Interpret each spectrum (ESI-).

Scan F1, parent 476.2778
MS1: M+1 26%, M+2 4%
MAIN PEAKS (>10%):
279.2330 [C18H31O2-]
What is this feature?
Lipid: LPE 18:2 (C23H44NO7P, [M-H]-). RT 2.5 min. CE 30.

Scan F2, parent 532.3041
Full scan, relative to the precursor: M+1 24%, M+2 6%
MAIN PEAKS (>10%):
61.9885, 152.9956 [C3H6O5P-], 281.2492 [C18H33O2-], 532.3057 [precursor]
OTHER PEAKS (<10%):
59.0141 [C2H3O2-], 161.0845, 250.0506
Best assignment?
Tentative composition C26H47NO8P-. Class: Glycerophospholipids. RT 2.5 min. CE 30.

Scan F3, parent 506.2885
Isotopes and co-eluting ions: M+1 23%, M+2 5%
MAIN PEAKS (>10%):
61.9884, 281.2487 [C18H33O2-]
OTHER PEAKS (<10%):
152.9974, 213.8235, 281.2856 [C19H37O-], 282.2513, 284.9763, 466.5123, 506.2860 [precursor]
Identity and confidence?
The ion is C24H45NO8P-. Class: Glycerophospholipids. RT 2.6 min. CE 30.

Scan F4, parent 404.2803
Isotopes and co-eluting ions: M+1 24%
MAIN PEAKS (>10%):
59.0139 [C2H3O2-], 121.0294 [C7H5O2-]
What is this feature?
The ion is C24H38NO4-. RT 2.8 min. CE 30.

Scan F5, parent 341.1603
MAIN PEAKS (>10%):
59.0138 [C2H3O2-], 87.0086 [C3H3O3-], 88.9933, 297.1309
Identity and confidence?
The ion is C17H25O7-. RT 2.8 min. CE 30.

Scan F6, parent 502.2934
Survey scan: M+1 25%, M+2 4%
MAIN PEAKS (>10%):
305.2487 [C20H33O2-]
Annotation?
Lipid: LPE 20:3 (C25H46NO7P, [M-H]-). RT 2.8 min. CE 30.

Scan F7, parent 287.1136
MAIN PEAKS (>10%):
59.0138 [C2H3O2-], 87.0089 [C3H3O3-], 125.1486, 143.9844, 145.0517, 191.1023, 287.1137 [precursor]
Annotation?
The ion is C13H19O7-. RT 2.8 min. CE 30.

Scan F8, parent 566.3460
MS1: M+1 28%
MAIN PEAKS (>10%):
224.0692 [C7H15NO5P-], 267.2329 [C17H31O2-], 492.3098 [C24H47NO7P- (loss of C3H6O2)]
OTHER PEAKS (<10%):
268.2364, 493.3131
What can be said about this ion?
The ion is C27H53NO9P-. Class: Glycerophospholipids. RT 2.9 min. CE 30.

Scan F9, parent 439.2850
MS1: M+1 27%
MAIN PEAKS (>10%):
395.2958 [C27H39O2- (loss of CO2)], 439.2853 [precursor]
OTHER PEAKS (<10%):
338.2259 [C23H30O2-•], 339.2326 [C23H31O2-], 382.2159 [C24H30O4-•]
Identity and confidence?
Ion C28H39O4-, likely [M-H]- of C28H40O4; structure open. RT 2.9 min. CE 30.

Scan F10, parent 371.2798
MAIN PEAKS (>10%):
59.0140 [C2H3O2-], 74.9096, 87.0087 [C3H3O3-], 177.9624, 205.2113
What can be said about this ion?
The ion is C21H39O5-. RT 3.0 min. CE 30.

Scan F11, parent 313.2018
MAIN PEAKS (>10%):
59.0139 [C2H3O2-], 87.0089 [C3H3O3-], 91.0224, 125.1153, 155.0156
Which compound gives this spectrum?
The ion is C17H29O5-. RT 3.0 min. CE 30.

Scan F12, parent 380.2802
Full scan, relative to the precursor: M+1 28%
MAIN PEAKS (>10%):
59.0139 [C2H3O2-]
Annotation?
The ion is C22H38NO4-. RT 3.0 min. CE 30.

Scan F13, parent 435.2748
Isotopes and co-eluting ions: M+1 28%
MAIN PEAKS (>10%):
59.0138 [C2H3O2-]
What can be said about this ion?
The ion is C25H39O6-. RT 3.0 min. CE 30.

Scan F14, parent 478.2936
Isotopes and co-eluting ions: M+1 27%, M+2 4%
MAIN PEAKS (>10%):
281.2487 [C18H33O2-]
OTHER PEAKS (<10%):
478.2941 [precursor]
What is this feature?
The ion is C23H45NO7P-. Class: Glycerophospholipids. May be an in-source fragment. RT 3.2 min. CE 30.

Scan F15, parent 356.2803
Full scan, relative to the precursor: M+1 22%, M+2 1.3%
MAIN PEAKS (>10%):
59.0138 [C2H3O2-]
What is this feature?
The ion is C20H38NO4-. RT 3.2 min. CE 30.

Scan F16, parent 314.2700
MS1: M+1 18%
MAIN PEAKS (>10%):
59.0138 [C2H3O2-], 70.0297 [C3H4NO-], 87.0086 [C3H3O3-], 225.2223 [C15H29O- (loss of C3H7NO2)], 254.2489 [C16H32NO- (loss of C2H4O2)], 266.2488 [C17H32NO- (loss of CH4O2)], 282.2437 [C17H32NO2- (loss of CH4O)], 286.2750 [C17H36NO2- (loss of CO)], 314.2719 [precursor]
OTHER PEAKS (<10%):
86.0246 [C3H4NO2-], 196.9553, 253.9893, 268.2638 [C17H34NO- (loss of CH2O2)]
Identity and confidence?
The ion is C18H36NO3-. RT 3.2 min. CE 30.

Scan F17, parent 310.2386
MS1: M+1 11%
MAIN PEAKS (>10%):
86.0249 [C3H4NO2-], 98.0255 [C4H4NO2-], 151.0992, 165.1093, 252.2340 [C16H30NO- (loss of C2H2O2)], 280.2291 [C17H30NO2- (loss of CH2O)]
Best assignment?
Ion C18H32NO3-, likely [M-H]- of C18H33NO3; structure open. RT 3.3 min. CE 30.
Structure candidates for C18H33NO3 [M-H]-, most likely first: 0.08 CCCCCCCCCCCCC=CC1OC(=O)NC1CO (in silico) | 0.04 C14-homoserine lactone, CCCCCCCCCCCCCC(=O)NC1CCOC1=O | 0.88 something else

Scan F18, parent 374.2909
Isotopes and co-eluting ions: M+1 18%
MAIN PEAKS (>10%):
59.0139 [C2H3O2-], 70.0297 [C3H4NO-], 286.2753 [C17H36NO2- (loss of C3H4O3)], 314.2702 [C18H36NO3- (loss of C2H4O2)]
OTHER PEAKS (<10%):
225.2224 [C15H29O-], 266.2490 [C17H32NO-], 282.2442 [C17H32NO2- (loss of C3H8O3)]
Annotation?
The ion is C20H40NO5-. Class: Carboxylic acids and derivatives. RT 3.3 min. CE 30.

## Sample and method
MS platform: Thermo Orbitrap ID-X Tribrid
Sample metadata: run type: pooled QC; method: negative mode lipidomics, C18; material: Worms; chromatography: Reversed phase; Thermo Accucore Vanquish C18+ UHPLC (100 x 2.1mm, 1.5um)
Study: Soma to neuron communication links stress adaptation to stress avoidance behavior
